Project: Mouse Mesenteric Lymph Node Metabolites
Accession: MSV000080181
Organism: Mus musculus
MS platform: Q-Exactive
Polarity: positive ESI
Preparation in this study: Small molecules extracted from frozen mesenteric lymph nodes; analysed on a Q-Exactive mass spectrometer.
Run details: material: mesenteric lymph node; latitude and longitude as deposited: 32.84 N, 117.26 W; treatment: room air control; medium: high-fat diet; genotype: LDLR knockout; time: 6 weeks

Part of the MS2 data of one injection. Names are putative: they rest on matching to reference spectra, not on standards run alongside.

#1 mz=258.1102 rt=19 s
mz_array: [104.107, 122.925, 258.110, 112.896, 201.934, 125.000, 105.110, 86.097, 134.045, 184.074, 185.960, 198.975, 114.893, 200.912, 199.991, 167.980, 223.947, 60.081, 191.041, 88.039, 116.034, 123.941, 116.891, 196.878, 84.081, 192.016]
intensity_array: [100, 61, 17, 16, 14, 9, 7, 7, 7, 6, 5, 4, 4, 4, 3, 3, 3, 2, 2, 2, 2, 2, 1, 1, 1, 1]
ann: ["C5H14NO+ loss of C3H7O5P", null, "precursor", null, null, "C2H6O4P+ loss of C6H15NO2", null, "C5H12N+ loss of C3H9O6P", null, "C5H15NO4P+ loss of C3H6O2", null, null, null, null, null, null, null, null, null, null, null, null, null, null, null, null]
-> The ion is C8H21NO6P+. Class: Glycerophospholipids. Estimated probability 1.00.

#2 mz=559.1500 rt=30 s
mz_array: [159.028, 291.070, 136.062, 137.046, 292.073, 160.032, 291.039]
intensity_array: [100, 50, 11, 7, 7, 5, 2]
ann: [null, null, "C5H6N5+", "C5H5N4O+", null, null, null]
-> The ion is C20H24N8NaO10+. Class: Purine nucleosides. Estimated probability 0.99.

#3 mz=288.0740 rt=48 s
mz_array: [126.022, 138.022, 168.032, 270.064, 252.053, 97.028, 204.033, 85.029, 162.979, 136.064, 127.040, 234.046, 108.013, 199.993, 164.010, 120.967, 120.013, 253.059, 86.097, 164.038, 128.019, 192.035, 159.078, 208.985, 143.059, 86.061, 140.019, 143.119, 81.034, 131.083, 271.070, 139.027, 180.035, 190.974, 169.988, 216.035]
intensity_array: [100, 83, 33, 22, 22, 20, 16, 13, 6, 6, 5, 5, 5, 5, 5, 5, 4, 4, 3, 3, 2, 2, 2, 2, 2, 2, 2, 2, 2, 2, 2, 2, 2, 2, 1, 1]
ann: ["C2H8NO3S+ loss of C6H10O5", "C3H8NO3S+ loss of C5H10O5", "C4H10NO4S+ loss of C4H8O4", "C8H16NO7S+ loss of H2O", "C8H14NO6S+ loss of 2 H2O", "C5H5O2+ loss of C3H13NO6S", "C7H10NO4S+ loss of CH8O4", null, null, null, "C6H7O3+ loss of C2H11NO5S", null, "C2H6NO2S+ loss of C6H12O6", null, null, null, "C3H6NO2S+ loss of C5H12O6", null, null, "C5H10NO3S+ loss of C3H8O5", null, null, null, null, null, null, null, null, "C5H5O+", null, null, null, null, null, null, null]
-> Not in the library, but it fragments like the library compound (O=S(=O)(O)CCNCC(O)C(O)C(O)CO) offset by +27.9949 = +CO. 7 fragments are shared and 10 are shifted. So [M+H]+ of C8H17NO8S. The scaffold is a hypothesis.

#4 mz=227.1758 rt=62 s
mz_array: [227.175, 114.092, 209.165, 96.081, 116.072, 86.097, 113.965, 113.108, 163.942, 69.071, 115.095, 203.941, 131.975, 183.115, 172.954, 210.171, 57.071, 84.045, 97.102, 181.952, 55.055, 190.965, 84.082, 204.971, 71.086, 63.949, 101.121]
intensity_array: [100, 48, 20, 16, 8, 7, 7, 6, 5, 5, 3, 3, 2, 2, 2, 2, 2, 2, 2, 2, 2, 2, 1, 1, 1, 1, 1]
ann: ["precursor", "C6H12NO+ loss of C6H11NO", "C12H21N2O+ loss of H2O", "C6H10N+ loss of C6H13NO2", "C5H10NO2+ loss of C7H13N", "C5H12N+ loss of C7H11NO2", null, "C6H13N2+ loss of C6H10O2", null, "C5H9+ loss of C7H14N2O2", null, null, null, null, null, null, "C4H9+ loss of C8H14N2O2", null, null, null, null, null, null, null, null, null, null]
-> The ion is C12H23N2O2+. Estimated probability 0.98.

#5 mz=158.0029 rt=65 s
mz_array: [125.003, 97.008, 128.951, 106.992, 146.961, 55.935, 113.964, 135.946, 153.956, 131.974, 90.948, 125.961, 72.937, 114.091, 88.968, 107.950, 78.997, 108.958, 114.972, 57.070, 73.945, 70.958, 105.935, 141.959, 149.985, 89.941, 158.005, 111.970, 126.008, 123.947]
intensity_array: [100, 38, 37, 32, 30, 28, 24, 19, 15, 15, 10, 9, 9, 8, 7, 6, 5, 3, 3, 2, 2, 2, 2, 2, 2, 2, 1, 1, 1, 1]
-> Unassigned.

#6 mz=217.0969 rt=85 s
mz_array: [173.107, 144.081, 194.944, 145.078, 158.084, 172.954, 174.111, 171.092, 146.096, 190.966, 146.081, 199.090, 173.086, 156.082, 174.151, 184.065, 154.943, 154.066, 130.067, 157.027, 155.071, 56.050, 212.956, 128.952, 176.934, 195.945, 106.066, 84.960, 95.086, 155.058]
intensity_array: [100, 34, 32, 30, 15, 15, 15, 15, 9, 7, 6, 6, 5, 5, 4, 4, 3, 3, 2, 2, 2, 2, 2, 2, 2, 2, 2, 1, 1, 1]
ann: ["C11H13N2+ loss of CO2", "C10H10N+ loss of C2H3NO2", null, null, null, null, null, "C11H11N2+ loss of CH2O2", "C10H12N+ loss of C2HNO2", null, null, null, null, "C11H10N+ loss of CH3NO2", null, null, null, null, null, null, null, null, null, null, null, null, null, null, null, null]
-> The ion is C12H13N2O2+. Estimated probability 0.95.

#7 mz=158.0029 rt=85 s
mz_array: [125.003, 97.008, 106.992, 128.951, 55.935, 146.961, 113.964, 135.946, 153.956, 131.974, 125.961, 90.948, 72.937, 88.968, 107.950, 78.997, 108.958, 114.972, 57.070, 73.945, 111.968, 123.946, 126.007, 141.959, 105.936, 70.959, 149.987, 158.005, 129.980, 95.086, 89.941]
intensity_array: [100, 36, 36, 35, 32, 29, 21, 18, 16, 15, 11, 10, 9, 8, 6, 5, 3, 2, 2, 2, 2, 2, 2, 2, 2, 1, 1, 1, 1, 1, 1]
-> Unknown.

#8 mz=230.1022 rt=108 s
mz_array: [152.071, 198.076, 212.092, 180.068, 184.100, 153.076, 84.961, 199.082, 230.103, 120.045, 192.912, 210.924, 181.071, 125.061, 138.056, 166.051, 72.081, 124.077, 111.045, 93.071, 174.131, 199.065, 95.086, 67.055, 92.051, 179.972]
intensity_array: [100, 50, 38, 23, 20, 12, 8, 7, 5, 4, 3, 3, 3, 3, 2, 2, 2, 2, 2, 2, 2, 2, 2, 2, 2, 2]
ann: ["C8H10NO2+ loss of C2H6O3", "C9H12NO4+ loss of CH4O", "C10H14NO4+ loss of H2O", null, null, null, null, null, "precursor", null, null, null, null, null, null, null, null, null, null, null, null, null, null, null, null, null]
-> Likely formula C10H15NO5 ([M+H]+, ion C10H16NO5+). Estimated probability 0.98.

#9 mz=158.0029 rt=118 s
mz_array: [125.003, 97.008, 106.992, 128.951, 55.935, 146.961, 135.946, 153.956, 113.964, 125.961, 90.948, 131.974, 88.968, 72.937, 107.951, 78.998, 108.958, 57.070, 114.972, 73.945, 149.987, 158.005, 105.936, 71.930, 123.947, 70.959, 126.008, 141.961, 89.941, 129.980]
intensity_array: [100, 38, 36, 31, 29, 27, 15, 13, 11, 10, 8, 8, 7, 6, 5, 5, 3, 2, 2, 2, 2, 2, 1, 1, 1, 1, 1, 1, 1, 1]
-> Unassigned.

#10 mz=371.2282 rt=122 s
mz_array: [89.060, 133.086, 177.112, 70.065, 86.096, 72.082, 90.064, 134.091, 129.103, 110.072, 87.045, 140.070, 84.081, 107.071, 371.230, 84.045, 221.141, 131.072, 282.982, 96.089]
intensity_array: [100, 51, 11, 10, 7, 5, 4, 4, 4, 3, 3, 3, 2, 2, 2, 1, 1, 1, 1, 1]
ann: ["C4H9O2+", "C6H13O3+", "C8H17O4+ loss of C8H18O5", null, null, null, null, null, null, null, null, null, null, null, "precursor", null, null, null, null, null]
-> Octaethylene glycol, OCCOCCOCCOCCOCCOCCOCCOCCO; C16H34O9, [M+H]+. No standard was run. Class: Organooxygen compounds. Estimated probability 0.91.
Structure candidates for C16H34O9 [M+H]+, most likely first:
Octaethylene glycol, OCCOCCOCCOCCOCCOCCOCCOCCO, p=91%
other, p=9%

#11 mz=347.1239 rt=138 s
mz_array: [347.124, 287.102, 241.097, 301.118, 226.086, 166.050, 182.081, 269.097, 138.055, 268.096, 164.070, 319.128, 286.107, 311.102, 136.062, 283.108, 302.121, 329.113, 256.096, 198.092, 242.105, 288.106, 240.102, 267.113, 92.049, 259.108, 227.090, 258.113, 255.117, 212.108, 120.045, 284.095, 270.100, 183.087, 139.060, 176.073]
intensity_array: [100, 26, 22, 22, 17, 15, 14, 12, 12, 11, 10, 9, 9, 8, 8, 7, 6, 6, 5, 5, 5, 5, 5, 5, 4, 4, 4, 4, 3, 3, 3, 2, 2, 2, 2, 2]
ann: ["precursor", "C15H15N2O4+ loss of C2H4O2", "C14H13N2O2+ loss of C3H6O4", "C16H17N2O4+ loss of CH2O2", "C14H12NO2+ loss of C3H7NO4", "C8H8NO3+ loss of C9H11NO3", "C9H12NO3+ loss of C8H7NO3", null, "C7H8NO2+", "C16H14NO3+ loss of CH5NO3", "C9H10NO2+ loss of C8H9NO4", "C16H19N2O5+ loss of CO", "C16H16NO4+ loss of CH3NO2", "C17H15N2O4+ loss of 2 H2O", "C4H10NO4+", "C16H15N2O3+ loss of CH2O2 + H2O", null, "C17H17N2O5+ loss of H2O", "C15H14NO3+ loss of C2H5NO3", "C13H12NO+ loss of C4H7NO5", null, null, "C15H14NO2+ loss of C2H5NO4", "C16H15N2O2+ loss of CH4O4", "C6H6N+", "C14H15N2O3+ loss of C3H4O3", null, "C15H16NO3+ loss of C2H3NO3", null, "C14H14NO+ loss of C3H5NO5", "C7H6NO+", null, null, null, null, null]
-> Likely formula C17H18N2O6 ([M+H]+, ion C17H19N2O6+). Estimated probability 0.76.

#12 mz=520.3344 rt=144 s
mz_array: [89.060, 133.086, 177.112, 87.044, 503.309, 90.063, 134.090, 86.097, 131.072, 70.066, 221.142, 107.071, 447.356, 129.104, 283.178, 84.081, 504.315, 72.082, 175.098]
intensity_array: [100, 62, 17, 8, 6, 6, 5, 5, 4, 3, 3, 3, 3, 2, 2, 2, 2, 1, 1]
ann: ["C4H9O2+", "C6H13O3+", "C8H17O4+", "C4H7O2+", "C22H47O12+ loss of NH3", null, null, null, null, null, null, null, null, null, null, null, null, null, "C8H15O4+"]
-> C22H46O12, seen as [M+NH4]+. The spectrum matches undecaethylene glycol, OCCOCCOCCOCCOCCOCCOCCOCCOCCOCCOCCO (MSI level 2). Compound class: Organooxygen compounds.

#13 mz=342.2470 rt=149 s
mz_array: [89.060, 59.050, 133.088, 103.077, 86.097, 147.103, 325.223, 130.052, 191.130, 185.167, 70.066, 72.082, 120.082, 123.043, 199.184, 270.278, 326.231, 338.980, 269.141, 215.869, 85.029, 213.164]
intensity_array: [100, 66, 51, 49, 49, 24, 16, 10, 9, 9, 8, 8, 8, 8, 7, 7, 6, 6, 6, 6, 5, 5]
ann: ["C4H9O2+", "C3H7O+", null, "C5H11O2+", null, null, "C15H33O7+ loss of NH3", null, null, null, null, null, null, null, null, null, null, null, null, null, "C4H5O2+", null]
-> The ion is C15H36NO7+. Class: Organooxygen compounds. Estimated probability 1.00.

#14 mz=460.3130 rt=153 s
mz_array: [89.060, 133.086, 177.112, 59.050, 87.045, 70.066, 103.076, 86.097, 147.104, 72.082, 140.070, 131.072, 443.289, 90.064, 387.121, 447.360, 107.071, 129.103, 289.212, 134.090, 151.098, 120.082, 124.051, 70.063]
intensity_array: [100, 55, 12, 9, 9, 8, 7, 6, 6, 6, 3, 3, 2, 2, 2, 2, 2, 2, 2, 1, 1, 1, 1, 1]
ann: ["C4H9O2+", "C6H13O3+", "C8H17O4+", "C3H7O+", "C4H7O2+", null, "C5H11O2+", null, null, null, null, null, null, null, null, null, null, null, null, null, null, null, null, null]
-> Likely formula C20H42O10 ([M+NH4]+, ion C20H46NO10+). Class: Organooxygen compounds. Estimated probability 0.97.
Structure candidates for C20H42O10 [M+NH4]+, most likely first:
CC(O)COC(C)COCCOCCOCCOCCOCCOCCOCCO (in silico), p=9%
CC(CO)OCC(C)OCCOCCOCCOCCOCCOCCOCCO (in silico), p=6%
other, p=85%

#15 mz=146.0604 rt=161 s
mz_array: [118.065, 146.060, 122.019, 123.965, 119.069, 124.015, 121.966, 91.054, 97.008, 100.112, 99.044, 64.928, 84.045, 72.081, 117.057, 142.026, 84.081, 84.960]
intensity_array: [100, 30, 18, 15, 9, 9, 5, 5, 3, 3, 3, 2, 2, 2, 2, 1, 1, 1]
ann: ["C8H8N+ loss of CO", "precursor", null, null, null, null, null, "C7H7+ loss of C2HNO", null, null, null, null, null, null, null, null, null, null]
-> The ion is C9H8NO+. Class: Indoles and derivatives. Estimated probability 1.00.

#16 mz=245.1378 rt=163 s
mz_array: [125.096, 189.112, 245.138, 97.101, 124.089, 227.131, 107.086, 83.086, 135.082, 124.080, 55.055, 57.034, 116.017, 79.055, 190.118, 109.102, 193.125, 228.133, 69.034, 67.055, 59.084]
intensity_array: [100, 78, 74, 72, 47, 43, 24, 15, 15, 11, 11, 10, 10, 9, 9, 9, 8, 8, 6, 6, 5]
ann: ["C8H13O+ loss of C4H8O4", "C9H17O4+ loss of C3H4O", "precursor", "C7H13+ loss of C5H8O5", null, null, "C8H11+ loss of C4H10O5", "C6H11+ loss of C6H10O5", "C9H11O+ loss of C3H10O4", null, "C4H7+ loss of C8H14O5", "C3H5O+ loss of C9H16O4", null, "C6H7+ loss of C6H14O5", null, "C8H13+ loss of C4H8O5", null, null, "C4H5O+ loss of C8H16O4", "C5H7+ loss of C7H14O5", "C4H11+ loss of C8H10O5"]
-> The ion is C12H21O5+. Estimated probability 0.99.

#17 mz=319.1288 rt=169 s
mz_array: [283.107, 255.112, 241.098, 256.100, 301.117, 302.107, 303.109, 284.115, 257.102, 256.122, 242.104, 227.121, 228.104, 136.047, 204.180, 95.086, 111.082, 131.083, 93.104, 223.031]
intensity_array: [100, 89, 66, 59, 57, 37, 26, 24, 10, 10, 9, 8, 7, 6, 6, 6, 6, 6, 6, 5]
ann: ["C16H15N2O3+ loss of 2 H2O", "C15H15N2O2+ loss of CH2O2 + H2O", "C14H13N2O2+ loss of C2H6O3", null, "C16H17N2O4+ loss of H2O", null, null, null, null, null, null, null, "C14H14NO2+ loss of C2H5NO3", null, null, "C7H11+", null, "C5H11N2O2+ loss of C11H8O3", null, null]
-> Likely formula C16H18N2O5 ([M+H]+, ion C16H19N2O5+). Estimated probability 0.95.
Structure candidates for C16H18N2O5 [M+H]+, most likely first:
C=CC1=C(C)C(=O)NC1(O)C=C1NC(=O)C(CCC(=O)O)=C1C, p=7%
C=CC1=C(C)C(O)(C=C2NC(=O)C(CCC(=O)O)=C2C)NC1=O, p=6%
other, p=87%

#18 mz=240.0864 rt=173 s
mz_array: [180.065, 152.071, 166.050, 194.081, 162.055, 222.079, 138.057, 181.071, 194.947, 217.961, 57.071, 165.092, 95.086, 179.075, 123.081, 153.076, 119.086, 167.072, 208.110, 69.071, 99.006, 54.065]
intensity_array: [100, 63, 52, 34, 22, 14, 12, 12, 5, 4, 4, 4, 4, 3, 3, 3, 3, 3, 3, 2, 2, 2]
ann: ["C9H10NO3+ loss of C2H4O2", "C8H10NO2+ loss of C3H4O3", "C8H8NO3+ loss of C3H6O2", "C10H12NO3+ loss of CH2O2", "C9H8NO2+ loss of C2H6O3", null, null, null, null, null, null, null, null, null, null, null, null, null, null, null, null, null]
-> The ion is C11H14NO5+. Estimated probability 1.00.
